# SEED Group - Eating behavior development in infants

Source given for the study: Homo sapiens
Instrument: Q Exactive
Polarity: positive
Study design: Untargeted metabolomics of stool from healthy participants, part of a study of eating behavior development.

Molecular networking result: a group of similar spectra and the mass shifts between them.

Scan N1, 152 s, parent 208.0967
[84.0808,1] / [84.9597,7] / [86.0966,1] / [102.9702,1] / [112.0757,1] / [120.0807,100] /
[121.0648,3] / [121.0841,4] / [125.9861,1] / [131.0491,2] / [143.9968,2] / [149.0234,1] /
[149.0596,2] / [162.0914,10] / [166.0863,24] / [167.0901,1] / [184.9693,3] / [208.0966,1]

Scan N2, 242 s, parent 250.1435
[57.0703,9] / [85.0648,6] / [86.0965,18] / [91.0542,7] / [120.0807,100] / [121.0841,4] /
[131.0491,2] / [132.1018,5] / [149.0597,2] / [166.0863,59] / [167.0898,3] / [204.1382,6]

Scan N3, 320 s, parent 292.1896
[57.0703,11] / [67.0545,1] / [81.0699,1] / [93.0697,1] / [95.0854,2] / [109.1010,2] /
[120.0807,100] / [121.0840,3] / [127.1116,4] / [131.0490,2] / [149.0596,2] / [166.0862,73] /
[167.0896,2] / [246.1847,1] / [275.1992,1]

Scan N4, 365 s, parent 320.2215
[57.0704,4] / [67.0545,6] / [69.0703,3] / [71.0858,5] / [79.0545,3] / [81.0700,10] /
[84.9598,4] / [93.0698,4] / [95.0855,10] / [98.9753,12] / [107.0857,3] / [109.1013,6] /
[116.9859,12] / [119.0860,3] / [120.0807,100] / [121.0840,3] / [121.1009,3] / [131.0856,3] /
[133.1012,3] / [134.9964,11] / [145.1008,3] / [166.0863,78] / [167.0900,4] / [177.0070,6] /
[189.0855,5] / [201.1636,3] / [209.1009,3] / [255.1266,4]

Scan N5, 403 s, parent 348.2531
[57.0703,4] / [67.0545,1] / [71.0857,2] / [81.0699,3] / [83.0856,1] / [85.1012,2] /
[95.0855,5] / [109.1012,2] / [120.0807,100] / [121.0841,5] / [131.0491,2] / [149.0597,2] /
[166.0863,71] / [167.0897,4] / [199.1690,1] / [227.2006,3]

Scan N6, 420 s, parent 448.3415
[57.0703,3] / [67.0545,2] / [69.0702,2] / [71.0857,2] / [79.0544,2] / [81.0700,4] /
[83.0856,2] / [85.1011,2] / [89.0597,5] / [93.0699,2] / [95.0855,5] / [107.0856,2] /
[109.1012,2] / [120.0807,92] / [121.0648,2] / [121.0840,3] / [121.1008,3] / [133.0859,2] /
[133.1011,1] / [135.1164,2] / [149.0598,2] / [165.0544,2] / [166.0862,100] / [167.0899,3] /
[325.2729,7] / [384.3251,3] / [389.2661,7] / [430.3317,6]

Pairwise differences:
N5 - N3: 56.0635 (+C4H8)
N6 - N5: 100.0883 (+C6H12O)
N5 - N2: 98.1096 (+C7H14)
N5 - N1: 140.1564 (+C10H20)
N5 - N4: 28.0316 (+C2H4)

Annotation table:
N5: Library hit: N-Dodecanoylphenylalanine; C21H33NO3; [M+H]+; CCCCCCCCCCCC(=O)NC(Cc1ccccc1)C(=O)O. Chain isomers are possible.
N3: Phe-C8:0, C17H25NO3, [M+H]+, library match (level 2). SMILES C(=O)(O)C(Cc1ccccc1)NC(=O)CCCCCCC
N6: Composition C27H46NO4+; not identified further. Class: Carboxylic acids and derivatives.
N2: Composition C14H20NO3+; not identified further. Class: Carboxylic acids and derivatives. Estimated probability 1.00.
N1: N-acetylphenylalanine, C11H13NO3, [M+H]+, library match (level 2). SMILES CC(=O)NC(Cc1ccccc1)C(=O)O. Compound class: Organic acids and derivatives > Carboxylic acids and derivatives.
N4: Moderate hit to Phe-C10:0, CCCCCCCCCC(=O)NC(Cc1ccccc1)C(=O)O; C19H29NO3 as [M+H]+. The formula is firmer than the structure.
